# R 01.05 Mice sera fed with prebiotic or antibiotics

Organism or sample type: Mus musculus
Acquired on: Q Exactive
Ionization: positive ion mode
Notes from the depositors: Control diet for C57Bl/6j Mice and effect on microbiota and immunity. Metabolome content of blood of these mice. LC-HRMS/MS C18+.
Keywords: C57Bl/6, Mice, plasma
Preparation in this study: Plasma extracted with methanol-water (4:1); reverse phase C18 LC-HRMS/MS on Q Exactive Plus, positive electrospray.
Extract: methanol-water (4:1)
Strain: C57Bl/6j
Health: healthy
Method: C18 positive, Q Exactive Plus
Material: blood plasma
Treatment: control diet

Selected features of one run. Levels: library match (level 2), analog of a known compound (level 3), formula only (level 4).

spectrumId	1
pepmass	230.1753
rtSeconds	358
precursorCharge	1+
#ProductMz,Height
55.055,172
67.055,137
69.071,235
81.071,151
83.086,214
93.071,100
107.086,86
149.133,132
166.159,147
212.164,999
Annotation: Ion C12H24NO3+, likely [M+H]+ of C12H23NO3; structure open.
Peaks: 212.164 C12H22NO2+ loss of H2O | 149.133 C11H17+ loss of CH7NO3 | 107.086 C8H11+ loss of C4H13NO3 | 93.071 C7H9+ loss of C5H15NO3 | 83.086 C6H11+ loss of C6H13NO3 | 81.071 C6H9+ loss of C6H15NO3 | 69.071 C5H9+ loss of C7H15NO3 | 67.055 C5H7+ loss of C7H17NO3 | 55.055 C4H7+ loss of C8H17NO3

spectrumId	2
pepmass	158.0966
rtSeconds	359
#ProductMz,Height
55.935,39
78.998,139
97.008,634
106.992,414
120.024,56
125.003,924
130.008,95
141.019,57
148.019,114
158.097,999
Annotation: Not annotated.

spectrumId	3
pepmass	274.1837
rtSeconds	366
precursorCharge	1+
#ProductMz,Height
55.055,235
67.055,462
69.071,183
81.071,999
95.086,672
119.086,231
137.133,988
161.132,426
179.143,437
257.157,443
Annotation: Composition C14H28NO2S+; not identified further.
Peaks: 179.143 C12H19O+ loss of C2H9NOS | 161.132 C12H17+ loss of C2H11NO2S | 137.133 C10H17+ loss of C4H11NO2S | 119.086 C9H11+ loss of C5H17NO2S | 95.086 C7H11+ loss of C7H17NO2S | 81.071 C6H9+ loss of C8H19NO2S | 69.071 C5H9+ | 67.055 C5H7+ | 55.055 C4H7+

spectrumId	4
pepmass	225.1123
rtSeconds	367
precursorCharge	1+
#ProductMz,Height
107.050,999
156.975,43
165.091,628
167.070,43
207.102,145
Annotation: Ion C12H17O4+, likely [M+H]+ of C12H16O4; structure open.
Peaks: 207.102 C12H15O3+ loss of H2O | 167.070 C9H11O3+ loss of C3H6O | 165.091 C10H13O2+ loss of C2H4O2 | 107.050 C7H7O+ loss of C5H10O3

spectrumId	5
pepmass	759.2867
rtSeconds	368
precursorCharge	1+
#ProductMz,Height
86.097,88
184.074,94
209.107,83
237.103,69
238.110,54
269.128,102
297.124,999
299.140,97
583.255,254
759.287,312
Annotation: No confident match or formula.

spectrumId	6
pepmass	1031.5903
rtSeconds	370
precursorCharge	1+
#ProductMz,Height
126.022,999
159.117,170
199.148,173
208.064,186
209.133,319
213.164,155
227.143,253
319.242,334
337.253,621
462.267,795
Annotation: Composition C52H91N2O14S2+; not identified further.
Possible structures for C26H45NO7S [2M+H]+ (probability): Taurocholic acid, CC(CCC(=O)NCCS(=O)(=O)O)C1CCC2C3C(O)CC4CC(O)CCC4(C)C3CC(O)C12C (0.30) | not listed (0.70)
Peaks: 462.267 C29H36NO4+ | 337.253 C16H37N2O3S+ | 319.242 C16H35N2O2S+ | 227.143 C16H19O+ | 213.164 C16H21+ | 208.064 C13H8N2O+• | 199.148 C15H19+ | 159.117 C12H15+ | 126.022 C2H8NO3S+

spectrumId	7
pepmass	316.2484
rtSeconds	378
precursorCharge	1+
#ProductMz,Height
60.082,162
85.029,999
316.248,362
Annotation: Composition C17H34NO4+; not identified further.
Peaks: 316.248 precursor | 85.029 C4H5O2+ | 60.082 C3H10N+

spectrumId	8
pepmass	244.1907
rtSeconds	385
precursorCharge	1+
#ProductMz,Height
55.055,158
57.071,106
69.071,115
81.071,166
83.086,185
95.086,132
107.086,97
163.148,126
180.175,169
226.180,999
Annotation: Ion C13H26NO3+, likely [M+H]+ of C13H25NO3; structure open.
Possible structures for C13H25NO3 [M+H]+ (probability): 13-amino-13-oxotridecanoic acid, NC(=O)CCCCCCCCCCCC(=O)O (in silico) (0.21) | not listed (0.79)
Peaks: 226.180 C13H24NO2+ loss of H2O | 180.175 C12H22N+ loss of CH2O2 + H2O | 163.148 C12H19+ loss of CH7NO3 | 107.086 C8H11+ loss of C5H15NO3 | 95.086 C7H11+ loss of C6H15NO3 | 83.086 C6H11+ loss of C7H15NO3 | 81.071 C6H9+ loss of C7H17NO3 | 69.071 C5H9+ loss of C8H17NO3 | 57.071 C4H9+ loss of C9H17NO3 | 55.055 C4H7+ loss of C9H19NO3

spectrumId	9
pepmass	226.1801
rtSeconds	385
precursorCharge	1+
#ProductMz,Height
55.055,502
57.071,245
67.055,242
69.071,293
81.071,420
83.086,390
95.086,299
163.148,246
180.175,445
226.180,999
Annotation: Composition C13H24NO2+; not identified further.
Peaks: 226.180 precursor | 180.175 C12H22N+ loss of CH2O2 | 163.148 C12H19+ loss of CH5NO2 | 95.086 C7H11+ loss of C6H13NO2 | 83.086 C6H11+ loss of C7H13NO2 | 81.071 C6H9+ loss of C7H15NO2 | 69.071 C5H9+ loss of C8H15NO2 | 67.055 C5H7+ loss of C8H17NO2 | 57.071 C4H9+ loss of C9H15NO2 | 55.055 C4H7+ loss of C9H17NO2

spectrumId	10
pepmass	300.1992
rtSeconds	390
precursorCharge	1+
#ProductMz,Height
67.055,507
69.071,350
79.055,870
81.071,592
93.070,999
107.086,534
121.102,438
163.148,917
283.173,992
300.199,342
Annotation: Composition C16H30NO2S+; not identified further.
Peaks: 300.199 precursor | 163.148 C12H19+ loss of C4H11NO2S | 121.102 C9H13+ loss of C7H17NO2S | 107.086 C8H11+ loss of C8H19NO2S | 93.070 C7H9+ | 81.071 C6H9+ | 79.055 C6H7+ | 69.071 C5H9+ | 67.055 C5H7+

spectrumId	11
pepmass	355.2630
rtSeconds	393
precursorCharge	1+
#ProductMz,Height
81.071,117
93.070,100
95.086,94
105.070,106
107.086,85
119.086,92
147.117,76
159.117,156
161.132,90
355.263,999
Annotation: Composition C24H35O2+; not identified further.
Possible structures for C24H38O4 [M+H-2H2O]+ (probability): Apocholic acid, CC(CCC(=O)O)C1CCC2=C3CCC4CC(O)CCC4(C)C3CC(O)C21C (0.33) | CC(CCC(=O)O)C1CCC2C3C(O)CC4CCC=CC4(C)C3CC(O)C12C (0.11) | not listed (0.56)
Peaks: 355.263 precursor | 161.132 C12H17+ loss of C12H18O2 | 159.117 C12H15+ loss of C12H20O2 | 147.117 C11H15+ | 119.086 C9H11+ | 107.086 C8H11+ | 105.070 C8H9+ | 95.086 C7H11+ | 93.070 C7H9+ | 81.071 C6H9+

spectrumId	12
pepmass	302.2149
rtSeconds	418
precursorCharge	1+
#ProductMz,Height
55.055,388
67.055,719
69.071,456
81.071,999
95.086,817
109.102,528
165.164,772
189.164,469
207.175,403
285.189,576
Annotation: Best ion formula, uncertain: C16H32NO2S+.
Peaks: 285.189 C16H29O2S+ loss of NH3 | 207.175 C14H23O+ loss of C2H9NOS | 189.164 C14H21+ loss of C2H11NO2S | 165.164 C12H21+ loss of C4H11NO2S | 109.102 C8H13+ loss of C8H19NO2S | 95.086 C7H11+ | 81.071 C6H9+ | 69.071 C5H9+ | 67.055 C5H7+ | 55.055 C4H7+

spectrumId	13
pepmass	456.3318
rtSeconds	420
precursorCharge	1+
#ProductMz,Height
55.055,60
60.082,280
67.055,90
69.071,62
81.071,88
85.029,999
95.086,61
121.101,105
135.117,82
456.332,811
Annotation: CAR 18:2;O2, C25H45NO6, [M+H]+; acylcarnitine by its class-specific fragments.
Peaks: 456.332 precursor | 135.117 C10H15+ | 121.101 C9H13+ | 95.086 C7H11+ | 85.029 C4H5O2+ | 81.071 C6H9+ | 69.071 C5H9+ | 67.055 C5H7+ | 60.082 C3H10N+ | 55.055 C4H7+

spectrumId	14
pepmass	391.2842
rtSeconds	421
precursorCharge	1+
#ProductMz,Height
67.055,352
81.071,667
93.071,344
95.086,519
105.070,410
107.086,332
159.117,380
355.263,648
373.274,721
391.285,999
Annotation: Ion C24H39O4+, likely [M+H]+ of C24H38O4; structure open.
Possible structures for C24H38O4 [M+H]+ (probability): CC(CCC(=O)O)C1CCC2C3CC(=O)C4CC(O)CCC4(C)C3CCC12C (0.09) | 3beta,7beta-Dihydroxychol-5-en-24-oic Acid, CC(CCC(=O)O)C1CCC2C3C(O)C=C4CC(O)CCC4(C)C3CCC12C (0.05) | not listed (0.86)
Peaks: 391.285 precursor | 373.274 C24H37O3+ loss of H2O | 159.117 C12H15+ | 107.086 C8H11+ | 105.070 C8H9+ | 95.086 C7H11+ | 93.071 C7H9+ | 81.071 C6H9+ | 67.055 C5H7+

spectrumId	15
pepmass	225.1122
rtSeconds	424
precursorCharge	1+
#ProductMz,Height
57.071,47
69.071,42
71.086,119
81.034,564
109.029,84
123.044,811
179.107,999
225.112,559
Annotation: Ion C12H17O4+, likely [M+H]+ of C12H16O4; structure open.
Peaks: 225.112 precursor | 179.107 C11H15O2+ loss of CH2O2 | 123.044 C7H7O2+ loss of C5H10O2 | 109.029 C6H5O2+ loss of C6H12O2 | 81.034 C5H5O+ loss of C7H12O3 | 71.086 C5H11+ loss of C7H6O4 | 69.071 C5H9+ loss of C7H8O4 | 57.071 C4H9+ loss of C8H8O4

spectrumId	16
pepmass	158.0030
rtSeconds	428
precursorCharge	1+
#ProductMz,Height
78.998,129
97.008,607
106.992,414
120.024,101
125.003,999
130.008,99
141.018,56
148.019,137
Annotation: Unassigned.

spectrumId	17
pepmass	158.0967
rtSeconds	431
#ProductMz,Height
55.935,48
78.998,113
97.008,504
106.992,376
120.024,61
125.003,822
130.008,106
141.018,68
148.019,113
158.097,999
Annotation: Not annotated.

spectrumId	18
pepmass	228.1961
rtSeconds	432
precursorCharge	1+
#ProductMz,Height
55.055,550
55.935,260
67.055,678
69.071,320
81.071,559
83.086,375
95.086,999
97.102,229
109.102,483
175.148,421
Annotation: Composition C13H26NO2+; not identified further.
Peaks: 175.148 C13H19+ loss of 2 H2O + NH3 | 109.102 C8H13+ loss of C5H13NO2 | 97.102 C7H13+ loss of C6H13NO2 | 95.086 C7H11+ loss of C6H15NO2 | 83.086 C6H11+ loss of C7H15NO2 | 81.071 C6H9+ loss of C7H17NO2 | 69.071 C5H9+ loss of C8H17NO2 | 67.055 C5H7+ loss of C8H19NO2 | 55.055 C4H7+ loss of C9H19NO2

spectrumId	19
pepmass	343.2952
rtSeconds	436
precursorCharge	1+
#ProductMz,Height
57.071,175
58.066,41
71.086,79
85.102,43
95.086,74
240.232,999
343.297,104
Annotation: C19H38N2O3, seen as [M+H]+. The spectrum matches Lauramidopropyl betaine, O=C([O-])C[N+](C)(C)CCCNC(=O)CCCCCCCCCCC (MSI level 2). The spectrum does not place double bonds or branches.
Peaks: 343.297 precursor | 240.232 C15H30NO+ loss of C4H9NO2 | 95.086 C7H11+ | 85.102 C6H13+ | 71.086 C5H11+ | 58.066 C3H8N+ | 57.071 C4H9+

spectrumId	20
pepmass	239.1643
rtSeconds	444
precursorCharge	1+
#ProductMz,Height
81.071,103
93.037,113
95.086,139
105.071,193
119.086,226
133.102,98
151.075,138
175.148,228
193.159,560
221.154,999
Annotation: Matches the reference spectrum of 3,4-Dimethyl-5-pentyl-2-furanpropanoic acid. Formula C14H22O3, ion [M+H]+, structure CCCCCc1oc(CCC(=O)O)c(C)c1C.
Peaks: 221.154 C14H21O2+ loss of H2O | 193.159 C13H21O+ loss of CH2O2 | 175.148 C13H19+ loss of CH2O2 + H2O | 151.075 C9H11O2+ loss of C5H12O | 133.102 C10H13+ loss of C4H10O3 | 119.086 C9H11+ loss of C5H12O3 | 105.071 C8H9+ loss of C6H14O3 | 95.086 C7H11+ loss of C7H12O3 | 81.071 C6H9+ loss of C8H14O3

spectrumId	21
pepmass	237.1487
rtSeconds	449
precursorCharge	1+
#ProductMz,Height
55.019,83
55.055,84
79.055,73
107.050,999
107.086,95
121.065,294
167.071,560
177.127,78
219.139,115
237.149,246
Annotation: Composition C14H21O3+; not identified further.
Peaks: 237.149 precursor | 219.139 C14H19O2+ loss of H2O | 177.127 C12H17O+ loss of C2H4O2 | 167.071 C9H11O3+ loss of C5H10 | 121.065 C8H9O+ loss of C6H12O2 | 107.086 C8H11+ loss of C6H10O3 | 107.050 C7H7O+ loss of C7H14O2 | 79.055 C6H7+ loss of C8H14O3 | 55.055 C4H7+ loss of C10H14O3 | 55.019 C3H3O+ loss of C11H18O2

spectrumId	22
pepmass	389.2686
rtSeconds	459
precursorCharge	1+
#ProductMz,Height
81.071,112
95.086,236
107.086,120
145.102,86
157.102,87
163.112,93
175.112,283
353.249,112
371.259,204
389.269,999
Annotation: Ion C24H37O4+, likely [M+H]+ of C24H36O4; structure open. Likely class: Steroids and steroid derivatives.
Possible structures for C24H36O4 [M+H]+ (probability): 3beta-Hydroxy-7-oxochol-5-en-24-oic Acid, CC(CCC(=O)O)C1CCC2C3C(=O)C=C4CC(O)CCC4(C)C3CCC12C (0.30) | CC(CCC(=O)O)C1CCC2C3C(=O)CC4CCCCC4(C)C3C(=O)CC12C (0.08) | 3beta-Hydroxy-11-oxo-5beta-chol-8-en-24-oic Acid, CC(CCC(=O)O)C1CCC2C3=C(C(=O)CC21C)C1(C)CCC(O)CC1CC3 (0.05) | CC(CCC(=O)O)C1CCC2C3CC(=O)C4CC(O)CCC4(C)C3=CCC12C (in silico) (0.04) | CC(CCC(=O)O)C1CCC2C3CCC4CCC(=O)C(=O)C4(C)C3CCC12C (0.03) | not listed (0.50)
Peaks: 389.269 precursor | 371.259 C24H35O3+ loss of H2O | 353.249 C24H33O2+ loss of 2 H2O | 175.112 C12H15O+ | 163.112 C11H15O+ | 157.102 C12H13+ | 145.102 C11H13+ | 107.086 C8H11+ | 95.086 C7H11+ | 81.071 C6H9+

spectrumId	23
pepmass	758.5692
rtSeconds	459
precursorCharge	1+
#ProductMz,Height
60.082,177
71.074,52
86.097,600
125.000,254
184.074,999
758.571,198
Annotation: Fragments are those of a phosphatidylcholine. Mass fits PC 34:2, C42H80NO8P, as [M+H]+. Only the total of carbons and double bonds is known.
Peaks: 758.571 precursor | 184.074 C5H15NO4P+ | 125.000 C2H6O4P+ | 86.097 C5H12N+ | 60.082 C3H10N+

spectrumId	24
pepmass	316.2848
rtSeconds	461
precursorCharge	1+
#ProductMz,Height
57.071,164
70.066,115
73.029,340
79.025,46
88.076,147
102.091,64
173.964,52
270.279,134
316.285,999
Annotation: Composition C18H38NO3+; not identified further.
Peaks: 316.285 precursor | 102.091 C5H12NO+ | 88.076 C4H10NO+ | 73.029 C3H5O2+ | 70.066 C4H8N+ | 57.071 C4H9+

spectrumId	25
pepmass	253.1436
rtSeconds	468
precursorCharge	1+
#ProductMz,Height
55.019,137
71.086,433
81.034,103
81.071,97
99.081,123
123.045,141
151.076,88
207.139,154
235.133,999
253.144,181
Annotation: Ion C14H21O4+, likely [M+H]+ of C14H20O4; structure open.
Peaks: 253.144 precursor | 235.133 C14H19O3+ loss of H2O | 207.139 C13H19O2+ loss of CH2O2 | 151.076 C9H11O2+ loss of C5H10O2 | 123.045 C7H7O2+ loss of C7H14O2 | 99.081 C6H11O+ loss of C8H10O3 | 81.071 C6H9+ loss of C8H12O4 | 81.034 C5H5O+ loss of C9H16O3 | 71.086 C5H11+ loss of C9H10O4 | 55.019 C3H3O+ loss of C11H18O3

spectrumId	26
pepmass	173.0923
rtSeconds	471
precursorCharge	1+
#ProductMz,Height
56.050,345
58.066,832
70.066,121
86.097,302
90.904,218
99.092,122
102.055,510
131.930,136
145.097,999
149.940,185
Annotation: Composition C7H13N2O3+; not identified further.
Peaks: 145.097 C6H13N2O2+ loss of CO | 102.055 C4H8NO2+ loss of C3H5NO | 99.092 C5H11N2+ loss of C2H2O3 | 86.097 C5H12N+ loss of C2HNO3 | 70.066 C4H8N+ loss of C3H5NO3 | 58.066 C3H8N+ loss of C4H5NO3 | 56.050 C3H6N+ loss of C4H7NO3

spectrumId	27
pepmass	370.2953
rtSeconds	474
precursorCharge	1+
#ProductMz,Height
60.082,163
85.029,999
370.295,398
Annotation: Fragments are those of a acylcarnitine. Mass fits CAR 14:1, C21H39NO4, as [M+H]+.
Peaks: 370.295 precursor | 85.029 C4H5O2+ | 60.082 C3H10N+

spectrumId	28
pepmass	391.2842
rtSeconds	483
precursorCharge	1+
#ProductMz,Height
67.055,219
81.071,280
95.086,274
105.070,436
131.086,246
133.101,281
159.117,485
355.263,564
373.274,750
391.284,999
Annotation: Ion C24H39O4+, likely [M+H]+ of C24H38O4; structure open.
Possible structures for C24H38O4 [M+H]+ (probability): CC(CCC(=O)O)C1CCC2C3CC(=O)C4CC(O)CCC4(C)C3CCC12C (0.09) | 3beta,7beta-Dihydroxychol-5-en-24-oic Acid, CC(CCC(=O)O)C1CCC2C3C(O)C=C4CC(O)CCC4(C)C3CCC12C (0.05) | not listed (0.86)
Peaks: 391.284 precursor | 373.274 C24H37O3+ loss of H2O | 355.263 C24H35O2+ loss of 2 H2O | 159.117 C12H15+ | 133.101 C10H13+ | 131.086 C10H11+ | 105.070 C8H9+ | 95.086 C7H11+ | 81.071 C6H9+ | 67.055 C5H7+

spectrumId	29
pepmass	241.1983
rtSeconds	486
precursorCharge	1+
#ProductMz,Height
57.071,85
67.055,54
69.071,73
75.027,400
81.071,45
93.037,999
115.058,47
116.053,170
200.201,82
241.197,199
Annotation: Unassigned.

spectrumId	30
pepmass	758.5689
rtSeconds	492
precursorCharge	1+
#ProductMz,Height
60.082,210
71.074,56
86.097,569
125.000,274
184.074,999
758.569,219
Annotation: Lipid: PC 34:2 (C42H80NO8P, [M+H]+).
Peaks: 758.569 precursor | 184.074 C5H15NO4P+ | 125.000 C2H6O4P+ | 86.097 C5H12N+ | 60.082 C3H10N+

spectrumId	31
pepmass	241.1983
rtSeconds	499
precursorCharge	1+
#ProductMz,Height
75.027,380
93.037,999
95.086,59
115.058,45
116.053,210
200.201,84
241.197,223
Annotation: Not annotated.

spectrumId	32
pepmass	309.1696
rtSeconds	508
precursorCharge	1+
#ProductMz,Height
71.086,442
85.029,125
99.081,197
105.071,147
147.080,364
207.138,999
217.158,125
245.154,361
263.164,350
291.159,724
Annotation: Composition C17H25O5+; not identified further.
Peaks: 263.164 C16H23O3+ loss of CH2O2 | 245.154 C16H21O2+ loss of CH2O2 + H2O | 207.138 C13H19O2+ loss of C4H6O3 | 147.080 C10H11O+ loss of C7H14O4 | 105.071 C8H9+ | 99.081 C6H11O+ | 85.029 C4H5O2+ | 71.086 C5H11+

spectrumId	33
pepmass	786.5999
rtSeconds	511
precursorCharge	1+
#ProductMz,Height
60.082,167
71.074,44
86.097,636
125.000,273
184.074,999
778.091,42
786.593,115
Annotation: Level 3: PC 36:2 | C44H84NO8P | [M+H]+.
Peaks: 184.074 C5H15NO4P+ | 125.000 C2H6O4P+ | 86.097 C5H12N+ | 60.082 C3H10N+

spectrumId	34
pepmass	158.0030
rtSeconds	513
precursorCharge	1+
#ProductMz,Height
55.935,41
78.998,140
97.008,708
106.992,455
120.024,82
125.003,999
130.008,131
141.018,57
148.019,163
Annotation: Not annotated.

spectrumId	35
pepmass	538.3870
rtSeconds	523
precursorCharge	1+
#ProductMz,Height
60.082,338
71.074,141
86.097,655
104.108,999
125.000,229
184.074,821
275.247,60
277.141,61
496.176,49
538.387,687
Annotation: Level 3: LPC 19:0 | C27H56NO7P | [M+H]+.
Peaks: 538.387 precursor | 184.074 C5H15NO4P+ | 125.000 C2H6O4P+ | 104.108 C5H14NO+ | 86.097 C5H12N+ | 60.082 C3H10N+

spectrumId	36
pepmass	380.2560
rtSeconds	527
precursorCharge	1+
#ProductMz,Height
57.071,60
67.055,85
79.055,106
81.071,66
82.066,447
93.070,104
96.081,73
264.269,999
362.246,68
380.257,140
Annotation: SPBP 18:1;O2, C18H38NO5P, [M+H]+ (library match). The places of the oxygens and of any double bond are not determined.
Peaks: 380.257 precursor | 96.081 C6H10N+ | 93.070 C7H9+ | 82.066 C5H8N+ | 81.071 C6H9+ | 79.055 C6H7+ | 67.055 C5H7+

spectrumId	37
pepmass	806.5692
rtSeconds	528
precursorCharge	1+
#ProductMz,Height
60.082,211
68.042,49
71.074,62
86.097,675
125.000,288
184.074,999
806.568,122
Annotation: Level 3: PC 38:6 | C46H80NO8P | [M+H]+. Sum composition; the individual chains are not resolved.
Peaks: 806.568 precursor | 184.074 C5H15NO4P+ | 125.000 C2H6O4P+ | 86.097 C5H12N+ | 60.082 C3H10N+

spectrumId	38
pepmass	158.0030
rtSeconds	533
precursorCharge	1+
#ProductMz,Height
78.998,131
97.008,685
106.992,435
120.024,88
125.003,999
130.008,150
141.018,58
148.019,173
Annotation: No annotation.
